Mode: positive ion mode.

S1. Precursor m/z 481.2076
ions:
  233.1538: 100  # C15H21O2+
  231.0501: 2
  215.1433: 50  # C15H19O+
  197.1327: 9  # C15H17+
  188.0707: 3
  187.1482: 4  # C14H19+
  187.1120: 5  # C13H15O+
  175.1120: 6  # C12H15O+
  173.1324: 2
  173.0965: 10  # C12H13O+
  159.0804: 7  # C11H11O+
  159.0287: 3
  157.1013: 2
  145.1014: 3
  145.0649: 5  # C10H9O+
  145.0499: 4
  135.0810: 5  # C9H11O+
  131.0855: 2
  129.1024: 3
  127.0393: 11  # C6H7O3+
  121.0650: 4
  119.0858: 3
  109.0652: 3
  109.0287: 4
  107.0862: 3
  105.0187: 4  # C3H5O4+
  99.0443: 2
  97.0288: 2
  93.0703: 3
  86.0969: 3
  85.0290: 8  # C4H5O2+
  81.0704: 2
  70.0659: 3
Annotation: The ion is C24H33O10+. Class: Prenol lipids. (p = 0.99). RT 4.6 min.

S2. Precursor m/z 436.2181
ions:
  261.1485: 3
  243.1380: 2
  231.0501: 16  # C9H11O7+
  213.0395: 3  # C9H9O6+
  165.1278: 2
  159.0289: 25  # C6H7O5+
  153.1275: 10  # C10H17O+
  147.0289: 5  # C5H7O5+
  145.0497: 39  # C6H9O4+
  137.1326: 3  # C10H17+
  135.1170: 100  # C10H15+
  129.0185: 2  # C5H5O4+
  127.0392: 70  # C6H7O3+
  109.1016: 6  # C8H13+
  109.0288: 25  # C6H5O2+
  107.0859: 94  # C8H11+
  105.0187: 38
  99.0445: 12
  97.0653: 5  # C6H9O+
  97.0289: 22  # C5H5O2+
  95.0861: 8  # C7H11+
  93.0704: 72  # C7H9+
  91.0547: 3  # C7H7+
  87.0083: 9
  85.0290: 57  # C4H5O2+
  81.0705: 6  # C6H9+
  81.0341: 7  # C5H5O+
  79.0549: 5  # C6H7+
  73.0291: 4  # C3H5O2+
  69.0706: 2  # C5H9+
  69.0342: 9  # C4H5O+
  55.0187: 3  # C3H3O+
Annotation: Level 3: related to the [M+NH4]+ ion of 2-[(2E)-4-hydroxy-3,7-dimethylocta-2,6-dienoxy]-6-(hydroxymethyl)oxane-3,4,5-triol, CC(C)=CCC(O)C(C)=CCOC1OC(CO)C(O)C(O)C1O, with +C3H2O3 (+86.0004 Da). Formula C19H30O10, [M+NH4]+. Treat the relationship as a lead only. RT 4.7 min.

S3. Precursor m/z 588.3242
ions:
  582.9311: 4
  579.6036: 7
  574.2795: 3
  569.2535: 7
  568.2543: 4
  522.5706: 2
  499.7810: 3
  441.2711: 15
  403.1610: 2
  375.1663: 4  # C17H27O9+
  374.2275: 3
  328.1868: 100  # C15H26N3O5+
  300.1919: 53  # C14H26N3O4+
  282.1808: 3
  261.1446: 28  # C11H21N2O5+
  227.1755: 6  # C12H23N2O2+
  215.1028: 18  # C9H15N2O4+
  199.1810: 4
  197.0923: 40  # C9H13N2O3+
  193.0975: 7  # C10H13N2O2+
  185.1290: 3
  183.0767: 6  # C8H11N2O3+
  157.1336: 6  # C8H17N2O+
  155.0816: 7  # C7H11N2O2+
  148.0606: 4  # C5H10NO4+
  136.0759: 22  # C8H10NO+
  115.0869: 2
  112.0873: 2
  86.0970: 100  # C5H12N+
  84.0450: 2
Annotation: Likely formula C26H45N5O10 ([M+H]+, ion C26H46N5O10+). Class: Carboxylic acids and derivatives. (p = 0.95). RT 4.7 min.
Chance of each structure for C26H45N5O10 [M+H]+: CCC(C)C(NC(=O)C(C)NC(=O)C(NC(C)=O)C(C)O)C(=O)NC(C(=O)NC(CCC(=O)O)C(=O)O)C(C)CC (in silico), p=15% | something else, p=85%

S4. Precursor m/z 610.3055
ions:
  610.3064: 100  # C26H45N5NaO10+ (precursor)
  592.2974: 5  # C26H43N5NaO9+ (loss of H2O)
  566.2806: 3
  481.2645: 13  # C21H38N4NaO7+
  463.2529: 4
  437.2403: 1
  435.2583: 10
  422.1097: 1
  421.0979: 1
  391.2316: 1
  368.1797: 3
  322.1743: 2  # C14H25N3NaO4+
  167.0044: 1
  136.0760: 1  # C8H10NO+
  129.1023: 5  # C6H13N2O+
  120.0809: 2  # C8H10N+
  116.0706: 1  # C5H10NO2+
  110.0718: 2  # C5H8N3+
  86.0969: 8  # C5H12N+
  84.0812: 3  # C5H10N+
  82.8794: 1
  72.0815: 4  # C4H10N+
  70.0658: 5  # C4H8N+
Annotation: Likely formula C26H45N5O10 ([M+Na]+, ion C26H45N5NaO10+). Class: Carboxylic acids and derivatives. This ion alone may not settle the call. (p = 0.93). RT 4.7 min.

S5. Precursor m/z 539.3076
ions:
  291.2540: 4  # C16H35O4+
  273.2426: 13  # C16H33O3+
  255.2320: 100  # C16H31O2+
  237.2215: 35  # C16H29O+
  231.0498: 3
  219.2108: 19  # C16H27+
  177.1638: 2
  166.0867: 4
  163.1480: 6  # C12H19+
  159.0290: 2
  151.1482: 3
  149.1328: 9  # C11H17+
  145.0500: 4  # C6H9O4+
  137.1326: 11  # C10H17+
  135.1171: 13  # C10H15+
  129.1025: 3
  127.0393: 10  # C6H7O3+
  123.1171: 17  # C9H15+
  121.1016: 10  # C9H13+
  120.0811: 2
  109.1016: 11  # C8H13+
  109.0287: 2
  105.0187: 6  # C3H5O4+
  99.0812: 5  # C6H11O+
  97.1016: 5  # C7H13+
  97.0289: 3
  95.0861: 13  # C7H11+
  86.0971: 7
  85.0654: 11  # C5H9O+
  85.0290: 8  # C4H5O2+
  84.0813: 2
  83.0862: 4  # C6H11+
  81.0706: 17  # C6H9+
  71.0499: 7  # C4H7O+
  70.0659: 3
  67.0550: 5  # C5H7+
Annotation: The ion is C25H47O12+. (p = 0.97). RT 4.8 min.

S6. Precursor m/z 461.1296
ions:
  213.0760: 100  # C10H13O5+
  195.0654: 10  # C10H11O4+
  159.0291: 4
  145.0498: 3
  127.0393: 12  # C6H7O3+
  109.0288: 4  # C6H5O2+
  105.0188: 3
  99.0446: 2
  97.0289: 3
  85.0290: 11  # C4H5O2+
Annotation: The ion is C19H25O13+. Class: Organooxygen compounds. (p = 0.99). RT 4.8 min.

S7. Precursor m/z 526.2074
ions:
  508.2002: 5
  494.1924: 11
  482.2450: 5
  389.1237: 9  # C20H21O8+
  346.1049: 50  # C18H18O7+•
  345.1336: 13  # C19H21O6+
  328.0940: 4
  325.1181: 26
  314.1392: 11  # C18H20NO4+
  312.1239: 8  # C18H18NO4+
  300.1234: 15  # C17H18NO4+
  284.1284: 5  # C17H18NO3+
  272.1277: 5  # C16H18NO3+
  225.0762: 4
  213.0759: 75  # C10H13O5+
  197.0813: 4
  195.0653: 35  # C10H11O4+
  193.0498: 5  # C10H9O4+
  185.0811: 5  # C9H13O4+
  183.0653: 36  # C9H11O4+
  181.0862: 9  # C10H13O3+
  177.0546: 10  # C10H9O3+
  167.0704: 19  # C9H11O3+
  166.0865: 5  # C9H12NO2+
  165.0548: 28  # C9H9O3+
  164.0707: 42  # C9H10NO2+
  155.0701: 15  # C8H11O3+
  153.0548: 16  # C8H9O3+
  138.0914: 4
  137.0599: 33  # C8H9O2+
  136.0758: 100  # C8H10NO+
  133.0286: 32  # C8H5O2+
  125.0601: 7  # C7H9O2+
  121.0651: 40  # C8H9O+
  86.0969: 4  # C5H12N+
  70.0659: 5  # C4H8N+
Annotation: Best ion formula, uncertain: C28H32NO9+. (p = 0.78). RT 4.8 min.

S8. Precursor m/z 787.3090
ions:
  787.3065: 17  # C42H47N2O13+ (precursor)
  745.9167: 5
  650.2227: 22  # C34H36NO12+
  625.2565: 15  # C36H37N2O8+
  488.1709: 100  # C28H26NO7+
  462.1914: 31  # C27H28NO6+
  460.1760: 90  # C27H26NO6+
  428.1518: 5
  364.1180: 41  # C21H18NO5+
  352.1190: 14  # C20H18NO5+
  351.0857: 10  # C20H15O6+
  340.1181: 5  # C19H18NO5+
  325.1071: 91  # C19H17O5+
  323.0919: 47  # C19H15O5+
  310.0812: 13  # C13H14N2O7+•
  297.1117: 25  # C18H17O4+
  293.0814: 16  # C18H13O4+
  291.0652: 35  # C18H11O4+
  272.1281: 13  # C16H18NO3+
  265.0867: 26  # C17H13O3+
  244.0609: 4
  237.0912: 10  # C16H13O2+
  233.0595: 12  # C16H9O2+
  201.0548: 74  # C12H9O3+
  164.0702: 5  # C9H10NO2+
  159.0913: 4  # C10H11N2+
  137.0601: 13  # C8H9O2+
  129.1023: 19  # C6H13N2O+
  121.0651: 84  # C8H9O+
  120.0810: 10  # C8H10N+
  86.0971: 24  # C5H12N+
  85.0291: 6  # C4H5O2+
  84.0812: 14  # C5H10N+
  82.8858: 4
  72.0817: 13  # C4H10N+
  70.0659: 22  # C4H8N+
Annotation: Likely formula C42H46N2O13 ([M+H]+, ion C42H47N2O13+). (p = 0.98). RT 4.8 min.

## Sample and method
Species named by the depositors: Viridiplantae
Acquired on: Orbitrap Fusion
Setting: botanical garden, adult live plants
Title: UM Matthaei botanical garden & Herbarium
Tags: Plant peptides
Repository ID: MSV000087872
